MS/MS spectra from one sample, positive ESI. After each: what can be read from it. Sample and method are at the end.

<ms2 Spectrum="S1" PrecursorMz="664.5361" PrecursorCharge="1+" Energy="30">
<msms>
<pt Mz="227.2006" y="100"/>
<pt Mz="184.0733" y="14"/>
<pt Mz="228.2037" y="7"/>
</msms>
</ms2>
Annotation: Likely formula C36H70O9 ([M+NH4]+, ion C36H74NO9+).
Structure candidates for C36H70O9 [M+NH4]+, most likely first: CCCCCCCCCCCC(=O)OCCOCCOCCOCCOCCOCCOC(=O)CCCCCCCCCCC (30%); not listed (70%)
Peak assignments: m/z 184.0733 C9H12O4+•; m/z 227.2006 C14H27O2+

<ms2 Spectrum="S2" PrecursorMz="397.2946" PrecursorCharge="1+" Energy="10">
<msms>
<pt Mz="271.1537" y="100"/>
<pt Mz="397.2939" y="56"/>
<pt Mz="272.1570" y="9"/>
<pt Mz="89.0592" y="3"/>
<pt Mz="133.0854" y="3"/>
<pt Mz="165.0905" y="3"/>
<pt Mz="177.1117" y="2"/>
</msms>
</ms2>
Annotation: Ion formula C23H41O5+; adduct and structure open. Another ion of the same compound would help confirm this.
Peak assignments: m/z 271.1537 C14H23O5+; m/z 397.2939 C23H41O5+ precursor

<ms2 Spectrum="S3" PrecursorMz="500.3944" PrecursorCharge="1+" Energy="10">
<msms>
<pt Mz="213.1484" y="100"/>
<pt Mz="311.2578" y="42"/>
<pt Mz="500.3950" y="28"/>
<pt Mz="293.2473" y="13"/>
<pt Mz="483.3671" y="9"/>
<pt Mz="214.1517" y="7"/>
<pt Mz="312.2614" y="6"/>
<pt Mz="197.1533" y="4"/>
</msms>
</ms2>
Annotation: Likely formula C28H50O6 ([M+NH4]+, ion C28H54NO6+).
Peak assignments: m/z 213.1484 C12H21O3+; m/z 293.2473 C19H33O2+; m/z 311.2578 C19H35O3+; m/z 483.3671 C28H51O6+ (loss of NH3); m/z 500.3950 C28H54NO6+ precursor

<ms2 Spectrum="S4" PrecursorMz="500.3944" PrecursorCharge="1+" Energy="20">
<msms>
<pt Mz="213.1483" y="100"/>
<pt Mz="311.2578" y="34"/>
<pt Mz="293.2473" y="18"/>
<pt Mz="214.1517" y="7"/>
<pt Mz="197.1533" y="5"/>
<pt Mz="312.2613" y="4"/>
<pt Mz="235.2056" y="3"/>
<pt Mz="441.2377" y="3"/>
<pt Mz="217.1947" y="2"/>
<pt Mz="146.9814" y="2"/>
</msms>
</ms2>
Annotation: Likely formula C28H50O6 ([M+NH4]+, ion C28H54NO6+).
Peak assignments: m/z 197.1533 C12H21O2+; m/z 213.1483 C12H21O3+; m/z 293.2473 C19H33O2+; m/z 311.2578 C19H35O3+

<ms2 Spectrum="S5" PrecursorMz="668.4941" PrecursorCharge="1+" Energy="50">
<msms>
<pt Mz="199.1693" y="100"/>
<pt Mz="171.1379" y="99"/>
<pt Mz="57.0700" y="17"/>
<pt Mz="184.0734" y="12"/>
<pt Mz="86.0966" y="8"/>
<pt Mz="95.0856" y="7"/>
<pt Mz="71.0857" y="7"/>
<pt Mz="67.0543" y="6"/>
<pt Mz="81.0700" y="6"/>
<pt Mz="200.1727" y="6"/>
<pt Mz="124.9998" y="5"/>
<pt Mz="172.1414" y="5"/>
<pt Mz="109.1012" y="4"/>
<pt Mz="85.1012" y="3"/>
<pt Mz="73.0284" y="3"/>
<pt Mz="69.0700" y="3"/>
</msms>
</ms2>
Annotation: Likely formula C34H66O11 ([M+NH4]+, ion C34H70NO11+).
Structure candidates for C34H66O11 [M+NH4]+, most likely first: CCCCCCCCCC(=O)OCCOCCOCCOCCOCCOCCOCCOCCOC(=O)CCCCCCC (52%); CCCCCCCCCC(=O)OCCOCCOCCOCCOCCOCCOCCOCCOC(=O)C(CC)CCCC (18%); not listed (30%)
Peak assignments: m/z 57.0700 C4H9+; m/z 67.0543 C5H7+; m/z 71.0857 C5H11+; m/z 81.0700 C6H9+; m/z 95.0856 C7H11+; m/z 109.1012 C8H13+; m/z 171.1379 C10H19O2+; m/z 184.0734 C9H12O4+•; m/z 199.1693 C12H23O2+

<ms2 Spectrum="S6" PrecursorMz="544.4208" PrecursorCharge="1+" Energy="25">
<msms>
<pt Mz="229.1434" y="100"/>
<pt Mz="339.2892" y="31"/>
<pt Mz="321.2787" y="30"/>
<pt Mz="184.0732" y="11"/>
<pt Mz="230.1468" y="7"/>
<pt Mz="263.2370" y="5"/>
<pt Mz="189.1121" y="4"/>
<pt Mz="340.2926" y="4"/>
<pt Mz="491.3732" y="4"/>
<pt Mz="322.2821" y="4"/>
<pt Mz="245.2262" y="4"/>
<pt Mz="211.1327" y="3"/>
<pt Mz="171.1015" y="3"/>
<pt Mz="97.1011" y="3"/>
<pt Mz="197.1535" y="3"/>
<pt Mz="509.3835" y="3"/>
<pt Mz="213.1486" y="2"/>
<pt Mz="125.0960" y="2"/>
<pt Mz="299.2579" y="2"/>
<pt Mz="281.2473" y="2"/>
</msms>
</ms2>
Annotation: Likely formula C30H54O7 ([M+NH4]+, ion C30H58NO7+). Likely class: Fatty Acyls.
Peak assignments: m/z 184.0732 C9H12O4+•; m/z 189.1121 C9H17O4+; m/z 229.1434 C12H21O4+; m/z 263.2370 C18H31O+; m/z 321.2787 C21H37O2+; m/z 339.2892 C21H39O3+

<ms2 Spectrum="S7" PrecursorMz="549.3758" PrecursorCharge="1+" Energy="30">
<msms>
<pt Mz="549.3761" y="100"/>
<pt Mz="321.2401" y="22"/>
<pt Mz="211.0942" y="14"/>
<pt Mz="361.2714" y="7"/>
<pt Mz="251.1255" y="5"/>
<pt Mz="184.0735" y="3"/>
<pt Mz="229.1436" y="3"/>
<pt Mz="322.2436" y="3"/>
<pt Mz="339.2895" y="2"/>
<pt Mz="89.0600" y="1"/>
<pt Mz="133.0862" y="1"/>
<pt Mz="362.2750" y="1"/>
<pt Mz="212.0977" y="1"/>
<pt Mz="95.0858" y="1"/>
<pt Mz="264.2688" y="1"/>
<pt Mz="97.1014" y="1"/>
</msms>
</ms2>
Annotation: Likely formula C30H54O7 ([M+Na]+, ion C30H54NaO7+). Likely class: Fatty Acyls. Another ion of the same compound would help confirm this.
Peak assignments: m/z 184.0735 C9H12O4+•; m/z 211.0942 C9H16NaO4+; m/z 229.1436 C12H21O4+; m/z 251.1255 C12H20NaO4+; m/z 321.2401 C18H34NaO3+; m/z 339.2895 C21H39O3+; m/z 361.2714 C21H38NaO3+; m/z 549.3761 C30H54NaO7+ precursor

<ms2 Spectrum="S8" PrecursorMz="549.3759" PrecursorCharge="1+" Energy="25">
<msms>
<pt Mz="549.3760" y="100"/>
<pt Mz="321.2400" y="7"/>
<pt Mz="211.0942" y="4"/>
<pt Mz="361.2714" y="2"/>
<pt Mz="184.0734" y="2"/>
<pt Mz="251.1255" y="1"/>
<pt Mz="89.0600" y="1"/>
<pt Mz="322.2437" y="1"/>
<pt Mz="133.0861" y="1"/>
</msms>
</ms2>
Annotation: Likely formula C30H54O7 ([M+Na]+, ion C30H54NaO7+). Likely class: Fatty Acyls. Another ion of the same compound would help confirm this.
Peak assignments: m/z 184.0734 C9H12O4+•; m/z 211.0942 C9H16NaO4+; m/z 251.1255 C12H20NaO4+; m/z 321.2400 C18H34NaO3+; m/z 361.2714 C21H38NaO3+; m/z 549.3760 C30H54NaO7+ precursor

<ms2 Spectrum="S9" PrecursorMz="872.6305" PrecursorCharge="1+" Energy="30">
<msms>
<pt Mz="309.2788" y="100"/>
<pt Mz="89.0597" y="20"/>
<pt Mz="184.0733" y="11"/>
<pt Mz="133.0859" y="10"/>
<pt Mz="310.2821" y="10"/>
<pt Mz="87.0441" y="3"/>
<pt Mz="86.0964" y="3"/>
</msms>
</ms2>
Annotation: Likely formula C44H86O15 ([M+NH4]+, ion C44H90NO15+).
Structure candidates for C44H86O15 [M+NH4]+, most likely first: CCCCCCCCC=CCCCCCCCC(=O)OCCOCCOCCOCCOCCOCCOCCOCCOCCOCCOCCOCCOCCO (in silico) (20%); not listed (80%)
Peak assignments: m/z 89.0597 C4H9O2+; m/z 133.0859 C6H13O3+; m/z 184.0733 C9H12O4+•; m/z 309.2788 C20H37O2+

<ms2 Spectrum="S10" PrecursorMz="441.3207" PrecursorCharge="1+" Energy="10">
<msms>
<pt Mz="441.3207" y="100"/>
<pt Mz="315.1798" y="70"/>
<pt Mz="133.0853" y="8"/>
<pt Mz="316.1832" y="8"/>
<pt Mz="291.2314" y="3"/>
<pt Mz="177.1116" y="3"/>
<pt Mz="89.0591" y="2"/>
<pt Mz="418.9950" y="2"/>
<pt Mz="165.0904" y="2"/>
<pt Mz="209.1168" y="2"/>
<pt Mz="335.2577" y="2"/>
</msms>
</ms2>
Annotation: Likely formula C25H44O6 ([M+H]+, ion C25H45O6+). Likely class: Benzene and substituted derivatives.
Structure candidates for C25H44O6 [M+H]+, most likely first: CCCCCCC(C)(C)c1ccc(OCCOCCOCCOCCOCCO)cc1 (34%); CCCCCCCCCc1ccc(OCCOCCOCCOCCOCCO)cc1 (18%); not listed (48%)
Peak assignments: m/z 291.2314 C19H31O2+; m/z 315.1798 C16H27O6+; m/z 441.3207 C25H45O6+ precursor

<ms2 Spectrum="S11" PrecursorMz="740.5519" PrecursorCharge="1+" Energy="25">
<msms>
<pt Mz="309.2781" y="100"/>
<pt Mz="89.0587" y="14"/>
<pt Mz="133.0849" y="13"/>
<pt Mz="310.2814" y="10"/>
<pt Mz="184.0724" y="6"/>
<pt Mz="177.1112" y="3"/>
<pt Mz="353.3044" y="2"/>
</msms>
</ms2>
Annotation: Likely formula C38H74O12 ([M+NH4]+, ion C38H78NO12+). Likely class: Fatty Acyls.
Structure candidates for C38H74O12 [M+NH4]+, most likely first: CCCCCCCCC=CCCCCCCCC(=O)OCCOCCOCCOCCOCCOCCOCCOCCOCCOCCO (in silico) (22%); not listed (78%)
Peak assignments: m/z 309.2781 C20H37O2+

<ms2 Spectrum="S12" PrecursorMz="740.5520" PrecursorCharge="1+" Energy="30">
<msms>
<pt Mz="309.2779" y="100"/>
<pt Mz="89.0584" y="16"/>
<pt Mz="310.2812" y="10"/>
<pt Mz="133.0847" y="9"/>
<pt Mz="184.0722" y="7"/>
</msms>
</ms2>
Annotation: Likely formula C38H74O12 ([M+NH4]+, ion C38H78NO12+). Likely class: Fatty Acyls.
Structure candidates for C38H74O12 [M+NH4]+, most likely first: CCCCCCCCC=CCCCCCCCC(=O)OCCOCCOCCOCCOCCOCCOCCOCCOCCOCCO (in silico) (22%); not listed (78%)
Peak assignments: m/z 309.2779 C20H37O2+

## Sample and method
Study organism: Homo sapiens
Study: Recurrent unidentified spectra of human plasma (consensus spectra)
